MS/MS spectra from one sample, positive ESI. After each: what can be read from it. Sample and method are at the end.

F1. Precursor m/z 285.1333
ions = [(83.049, 34, "C5H7O+"), (95.085, 8, "C7H11+"), (123.080, 11, "C8H11O+"), (127.039, 32, "C6H7O3+"), (141.091, 81, "C8H13O2+"), (193.122, 9, "C12H17O2+ loss of C2H4O4"), (221.117, 54, "C13H17O3+ loss of CH2O2 + H2O"), (249.112, 44, "C14H17O4+ loss of 2 H2O"), (267.122, 62, "C14H19O5+ loss of H2O"), (285.133, 100, "C14H21O6+ precursor")]
Interpretation: C14H21O6+; most likely C14H20O6 as [M+H]+. No structure assigned. Observed at 5.6 min.

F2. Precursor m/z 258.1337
ions = [(111.044, 10, "C6H7O2+"), (125.023, 5, "C6H5O3+"), (139.039, 100, "C7H7O3+"), (167.034, 74), (185.044, 28, "C8H9O5+ loss of C4H11N"), (195.101, 5, "C11H15O3+ loss of CH5NO2"), (205.122, 2), (223.097, 5, "C12H15O4+ loss of H2O + NH3"), (223.133, 3), (258.133, 6, "C12H20NO5+ precursor")]
Interpretation: C12H20NO5+; most likely C12H16O5 as [M+NH4]+. No structure assigned. Observed at 5.6 min.

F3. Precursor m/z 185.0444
ions = [(84.960, 15), (102.970, 3), (111.044, 5, "C6H7O2+ loss of C2H2O3"), (121.028, 12, "C7H5O2+ loss of CH2O2 + H2O"), (125.023, 100, "C6H5O3+ loss of C2H4O2"), (125.096, 16), (139.039, 53, "C7H7O3+ loss of CH2O2"), (143.997, 5), (167.034, 39, "C8H7O4+ loss of H2O"), (185.044, 38, "C8H9O5+ precursor")]
Interpretation: The ion is C8H9O5+. Possibly an in-source product of F2. Observed at 5.6 min.

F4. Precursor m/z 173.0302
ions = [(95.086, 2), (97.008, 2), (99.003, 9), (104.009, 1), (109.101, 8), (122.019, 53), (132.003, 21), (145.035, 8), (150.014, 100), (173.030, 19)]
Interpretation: No confident match or formula. Observed at 5.7 min.

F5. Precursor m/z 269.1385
ions = [(123.080, 10, "C8H11O+"), (149.060, 23, "C9H9O2+"), (177.054, 45), (191.143, 9, "C13H19O+ loss of CH2O4"), (205.122, 17, "C13H17O2+ loss of CH2O2 + H2O"), (223.097, 11, "C12H15O4+ loss of C2H6O"), (233.117, 100, "C14H17O3+ loss of 2 H2O"), (251.092, 12), (251.128, 41, "C14H19O4+ loss of H2O"), (269.137, 25, "C14H21O5+ precursor")]
Interpretation: The ion is C14H21O5+. Observed at 5.7 min.

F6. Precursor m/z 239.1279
ions = [(97.065, 30, "C6H9O+"), (105.033, 24, "C7H5O+"), (109.065, 24, "C7H9O+"), (123.080, 25, "C8H11O+"), (163.075, 28, "C10H11O2+ loss of C3H8O2"), (179.107, 23, "C11H15O2+ loss of C2H4O2"), (181.086, 64, "C10H13O3+ loss of C3H6O"), (193.122, 100, "C12H17O2+ loss of CH2O2"), (221.118, 56, "C13H17O3+ loss of H2O"), (239.127, 51, "C13H19O4+ precursor")]
Interpretation: C13H19O4+; most likely C13H18O4 as [M+H]+. No structure assigned. Observed at 5.8 min.

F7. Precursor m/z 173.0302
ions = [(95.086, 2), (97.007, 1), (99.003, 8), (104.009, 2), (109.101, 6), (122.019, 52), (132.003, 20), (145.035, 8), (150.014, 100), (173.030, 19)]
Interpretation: No annotation. Observed at 5.8 min.

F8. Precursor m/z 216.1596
ions = [(93.070, 4, "C7H9+"), (97.065, 4, "C6H9O+"), (107.085, 5, "C8H11+"), (135.117, 21, "C10H15+ loss of CH7NO3"), (152.143, 19, "C10H18N+ loss of CH2O2 + H2O"), (153.127, 13, "C10H17O+ loss of CH5NO2"), (163.112, 4, "C11H15O+ loss of 2 H2O + NH3"), (170.154, 7, "C10H20NO+ loss of CH2O2"), (180.138, 6, "C11H18NO+ loss of 2 H2O"), (198.149, 100, "C11H20NO2+ loss of H2O")]
Interpretation: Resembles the [M+H]+ spectrum of a known compound (CCCC(C)CC(CN)CC(=O)O, m/z 188.1645); the precursor differs by +CO. Ion C11H22NO3+, neutral C11H21NO3. The link is tentative. Observed at 5.8 min.

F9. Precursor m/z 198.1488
ions = [(91.054, 77, "C7H7+"), (93.070, 23, "C7H9+"), (97.991, 21), (107.086, 24, "C8H11+ loss of C3H9NO2"), (115.964, 33), (135.117, 85, "C10H15+ loss of CH5NO2"), (152.143, 65, "C10H18N+ loss of CH2O2"), (153.127, 23, "C10H17O+ loss of CH3NO"), (170.125, 22), (198.148, 100, "C11H20NO2+ precursor")]
Interpretation: The ion is C11H20NO2+. This ion alone may not settle the call. Observed at 5.8 min.

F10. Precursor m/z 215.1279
ions = [(83.049, 20, "C5H7O+"), (111.044, 43), (119.085, 7, "C9H11+ loss of C2H8O4"), (123.117, 22), (133.101, 9), (151.112, 36, "C10H15O+ loss of CH2O2 + H2O"), (169.122, 100, "C10H17O2+ loss of CH2O2"), (179.107, 65, "C11H15O2+ loss of 2 H2O"), (197.117, 41, "C11H17O3+ loss of H2O"), (215.125, 8)]
Interpretation: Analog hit: Sebacic acid | O=C(O)CCCCCCCCC(=O)O | [M+H-H2O]+ | delta +30.0106 | +CH2O. That gives C11H19O4+. The scaffold is a hypothesis. Observed at 5.8 min.

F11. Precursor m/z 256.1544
ions = [(91.054, 100, "C7H7+"), (108.081, 8), (109.065, 7, "C7H9O+"), (111.044, 88, "C6H7O2+"), (111.080, 44, "C7H11O+"), (121.101, 13, "C9H13+"), (149.023, 43), (193.122, 33, "C12H17O2+ loss of CH5NO2"), (221.117, 15, "C13H17O3+ loss of H2O + NH3"), (239.128, 47, "C13H19O4+ loss of NH3")]
Interpretation: The ion is C13H22NO4+. Observed at 5.9 min.

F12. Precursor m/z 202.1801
ions = [(81.070, 16, "C6H9+"), (83.086, 40, "C6H11+"), (93.070, 21, "C7H9+"), (97.065, 18, "C6H9O+"), (107.085, 20, "C8H11+ loss of C3H13NO2"), (111.080, 20, "C7H11O+ loss of C4H13NO"), (121.101, 16, "C9H13+ loss of C2H11NO2"), (149.132, 100, "C11H17+ loss of 2 H2O + NH3"), (167.143, 56, "C11H19O+ loss of H2O + NH3"), (184.169, 23, "C11H22NO+ loss of H2O")]
Interpretation: The ion is C11H24NO2+. Observed at 5.9 min.

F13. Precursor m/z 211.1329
ions = [(97.065, 9, "C6H9O+"), (107.085, 8, "C8H11+"), (109.065, 8, "C7H9O+"), (109.101, 12, "C8H13+"), (121.101, 13, "C9H13+ loss of C3H6O3"), (147.117, 7, "C11H15+ loss of CH2O2 + H2O"), (149.060, 11, "C9H9O2+ loss of C3H10O"), (151.112, 14, "C10H15O+ loss of C2H4O2"), (165.127, 100, "C11H17O+ loss of CH2O2"), (193.122, 22, "C12H17O2+ loss of H2O")]
Interpretation: C12H19O3+; most likely C12H18O3 as [M+H]+. No structure assigned. Observed at 5.9 min.

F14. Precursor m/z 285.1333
ions = [(83.049, 18, "C5H7O+"), (123.080, 13, "C8H11O+"), (127.039, 14, "C6H7O3+"), (141.091, 26, "C8H13O2+"), (193.122, 12, "C12H17O2+ loss of C2H4O4"), (205.122, 8, "C13H17O2+ loss of CH4O4"), (221.117, 38, "C13H17O3+ loss of CH2O2 + H2O"), (249.112, 58, "C14H17O4+ loss of 2 H2O"), (267.122, 90, "C14H19O5+ loss of H2O"), (285.133, 100, "C14H21O6+ precursor")]
Interpretation: C14H21O6+; most likely C14H20O6 as [M+H]+. No structure assigned. Observed at 6.0 min.

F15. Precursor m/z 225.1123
ions = [(103.039, 13, "C4H7O3+"), (105.033, 100, "C7H5O+"), (109.101, 9, "C8H13+"), (123.044, 8, "C7H7O2+"), (137.096, 17, "C9H13O+ loss of C3H4O3"), (149.060, 24, "C9H9O2+ loss of C3H8O2"), (165.091, 71, "C10H13O2+ loss of C2H4O2"), (179.107, 10, "C11H15O2+ loss of CH2O2"), (207.102, 17, "C12H15O3+ loss of H2O"), (207.137, 6)]
Interpretation: C12H17O4+; most likely C12H16O4 as [M+H]+. No structure assigned. Observed at 6.0 min.

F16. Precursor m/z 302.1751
ions = [(107.049, 7, "C7H7O+"), (113.060, 2), (123.080, 4), (135.080, 100, "C9H11O+"), (168.102, 3), (179.106, 4), (209.117, 7, "C12H17O3+ loss of C6H7N"), (261.109, 6), (267.136, 11), (302.175, 77, "C18H24NO3+ precursor")]
Interpretation: The ion is C18H24NO3+. Class: Benzene and substituted derivatives. Observed at 6.0 min.

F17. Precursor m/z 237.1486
ions = [(123.080, 4), (135.080, 6, "C9H11O+"), (161.096, 3), (163.075, 100, "C10H11O2+ loss of C4H10O"), (172.977, 8), (173.011, 4), (179.106, 6, "C11H15O2+ loss of C3H6O"), (181.085, 9, "C10H13O3+ loss of C4H8"), (219.138, 6, "C14H19O2+ loss of H2O"), (237.148, 10, "C14H21O3+ precursor")]
Interpretation: The ion is C14H21O3+. Observed at 6.0 min.

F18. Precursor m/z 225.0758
ions = [(103.039, 12, "C4H7O3+"), (105.033, 100, "C7H5O+"), (113.964, 4), (123.044, 8, "C7H7O2+"), (137.096, 5, "C9H13O+ loss of C2O4"), (149.060, 25, "C9H9O2+ loss of C2H4O3"), (159.969, 4), (165.091, 14), (179.106, 4), (207.102, 6)]
Interpretation: C11H13O5+; most likely C11H12O5 as [M+H]+. No structure assigned. Class: Benzene and substituted derivatives. Observed at 6.0 min.

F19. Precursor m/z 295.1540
ions = [(83.049, 17, "C5H7O+"), (111.044, 16, "C6H7O2+"), (147.080, 12, "C10H11O+"), (165.091, 8, "C10H13O2+"), (175.075, 23, "C11H11O2+"), (193.086, 100, "C11H13O3+"), (221.081, 58, "C12H13O4+ loss of C4H10O"), (239.091, 9, "C12H15O5+ loss of C4H8"), (277.144, 8, "C16H21O4+ loss of H2O"), (295.153, 11, "C16H23O5+ precursor")]
Interpretation: C16H23O5+; most likely C16H22O5 as [M+H]+. No structure assigned. Observed at 6.0 min.

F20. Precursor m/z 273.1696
ions = [(109.065, 26, "C7H9O+"), (135.080, 23, "C9H11O+"), (151.112, 23, "C10H15O+"), (153.091, 100, "C9H13O2+"), (181.086, 28), (199.096, 31, "C10H15O4+ loss of C4H10O"), (207.138, 30, "C13H19O2+ loss of CH6O3"), (225.148, 46, "C13H21O3+ loss of CH4O2"), (255.159, 20, "C14H23O4+ loss of H2O"), (273.167, 27, "C14H25O5+ precursor")]
Interpretation: C14H25O5+; most likely C14H24O5 as [M+H]+. No structure assigned. Observed at 6.0 min.

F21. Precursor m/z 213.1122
ions = [(84.960, 17), (93.070, 5, "C7H9+"), (121.101, 8, "C9H13+ loss of C2H4O4"), (125.986, 5), (143.997, 9), (149.096, 100, "C10H13O+ loss of CH2O2 + H2O"), (167.012, 3), (177.091, 7, "C11H13O2+ loss of 2 H2O"), (195.101, 45, "C11H15O3+ loss of H2O"), (213.111, 5, "C11H17O4+ precursor")]
Interpretation: C11H17O4+; most likely C11H16O4 as [M+H]+. No structure assigned. Observed at 6.0 min.
Possible structures for C11H16O4 [M+H]+ (probability): Dehydro-piliformic-acid, C=CCCCC=C(C(=O)O)C(C)C(=O)O, p=16%; 3,4-Methyleneazelaic acid, C=C(CCCCC(=O)O)C(=C)CC(=O)O, p=4%; other, p=80%

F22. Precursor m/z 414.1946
ions = [(137.096, 51, "C9H13O+"), (177.091, 25, "C11H13O2+"), (191.106, 31, "C12H15O2+"), (205.122, 26, "C13H17O2+"), (219.101, 35, "C13H15O3+"), (247.169, 33, "C16H23O2+"), (265.179, 82, "C16H25O3+"), (275.163, 33, "C17H23O3+"), (293.174, 100, "C17H25O4+"), (414.194, 76, "C20H32NO6S+ precursor")]
Interpretation: Best ion formula, uncertain: C20H32NO6S+. Observed at 6.1 min.

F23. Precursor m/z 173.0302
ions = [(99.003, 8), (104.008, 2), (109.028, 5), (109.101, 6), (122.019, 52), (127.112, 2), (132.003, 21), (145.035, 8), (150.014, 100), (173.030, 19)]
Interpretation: Unknown. Observed at 6.1 min.

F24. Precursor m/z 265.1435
ions = [(101.060, 100, "C5H9O2+"), (109.101, 7, "C8H13+"), (119.086, 5, "C9H11+"), (123.080, 12, "C8H11O+"), (137.096, 9, "C9H13O+"), (153.091, 10, "C9H13O2+"), (165.091, 74, "C10H13O2+"), (205.122, 9, "C13H17O2+ loss of C2H4O2"), (223.133, 68, "C13H19O3+ loss of C2H2O"), (265.143, 24, "C15H21O4+ precursor")]
Interpretation: The ion is C15H21O4+. Observed at 6.2 min.

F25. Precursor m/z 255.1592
ions = [(109.101, 64, "C8H13+"), (133.101, 65, "C10H13+"), (151.112, 52, "C10H15O+"), (159.117, 100, "C12H15+ loss of C2H8O4"), (161.096, 50, "C11H13O+ loss of C3H10O3"), (173.132, 49, "C13H17+ loss of CH6O4"), (177.127, 64, "C12H17O+ loss of C2H6O3"), (191.143, 45, "C13H19O+ loss of CH2O2 + H2O"), (209.154, 99, "C13H21O2+ loss of CH2O2"), (219.138, 95, "C14H19O2+ loss of 2 H2O")]
Interpretation: C14H23O4+; most likely C14H22O4 as [M+H]+. No structure assigned. Observed at 6.2 min.
Possible structures for C14H22O4 [M+H]+ (probability): CC1CCC2C(C)OC3OC4(C)CCC1C32OO4, p=11%; other, p=89%

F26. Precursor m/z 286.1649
ions = [(99.044, 4), (127.075, 4), (167.070, 13, "C9H11O3+"), (186.149, 4), (205.123, 4, "C13H17O2+ loss of CH7NO3"), (207.138, 3), (223.133, 10, "C13H19O3+ loss of CH5NO2"), (233.117, 4, "C14H17O3+ loss of 2 H2O + NH3"), (251.128, 33, "C14H19O4+ loss of H2O + NH3"), (269.138, 100, "C14H21O5+ loss of NH3")]
Interpretation: The ion is C14H24NO5+. Observed at 6.2 min.

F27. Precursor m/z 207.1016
ions = [(107.085, 7, "C8H11+"), (119.085, 11, "C9H11+ loss of C3H4O3"), (133.101, 15, "C10H13+ loss of C2H2O3"), (135.116, 5, "C10H15+ loss of C2O3"), (137.096, 5, "C9H13O+ loss of C3H2O2"), (151.111, 7, "C10H15O+ loss of C2O2"), (161.096, 11, "C11H13O+ loss of CH2O2"), (163.112, 5, "C11H15O+ loss of CO2"), (179.107, 13, "C11H15O2+ loss of CO"), (207.101, 100, "C12H15O3+ precursor")]
Interpretation: The ion is C12H15O3+. Observed at 6.2 min.

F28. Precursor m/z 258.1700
ions = [(85.065, 2), (111.080, 56, "C7H11O+"), (113.060, 100, "C6H9O2+"), (121.101, 6, "C9H13+"), (177.127, 7, "C12H17O+ loss of CH7NO3"), (195.138, 15, "C12H19O2+ loss of CH5NO2"), (205.122, 11, "C13H17O2+ loss of 2 H2O + NH3"), (223.133, 47, "C13H19O3+ loss of H2O + NH3"), (241.143, 34, "C13H21O4+ loss of NH3"), (258.170, 10, "C13H24NO4+ precursor")]
Interpretation: The ion is C13H24NO4+. Class: Lactones. Observed at 6.4 min.

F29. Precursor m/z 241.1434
ions = [(107.085, 8, "C8H11+"), (109.101, 7, "C8H13+"), (111.080, 40, "C7H11O+"), (113.060, 100, "C6H9O2+"), (121.101, 16, "C9H13+"), (123.080, 10, "C8H11O+"), (177.127, 20, "C12H17O+ loss of CH2O2 + H2O"), (195.138, 14, "C12H19O2+ loss of CH2O2"), (205.122, 13, "C13H17O2+ loss of 2 H2O"), (223.132, 35, "C13H19O3+ loss of H2O")]
Interpretation: The ion is C13H21O4+. Observed at 6.4 min.

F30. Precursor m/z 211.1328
ions = [(113.060, 41, "C6H9O2+ loss of C6H10O"), (133.101, 43, "C10H13+ loss of C2H6O3"), (135.080, 41, "C9H11O+ loss of C3H8O2"), (147.117, 73, "C11H15+ loss of CH2O2 + H2O"), (149.060, 36, "C9H9O2+ loss of C3H10O"), (151.112, 38, "C10H15O+ loss of C2H4O2"), (165.127, 75, "C11H17O+ loss of CH2O2"), (175.112, 64, "C12H15O+ loss of 2 H2O"), (193.122, 100, "C12H17O2+ loss of H2O"), (211.133, 81, "C12H19O3+ precursor")]
Interpretation: C12H19O3+; most likely C12H18O3 as [M+H]+. No structure assigned. Observed at 6.4 min.

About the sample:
Instrument: Q Exactive
Run details: run type: blank
Title: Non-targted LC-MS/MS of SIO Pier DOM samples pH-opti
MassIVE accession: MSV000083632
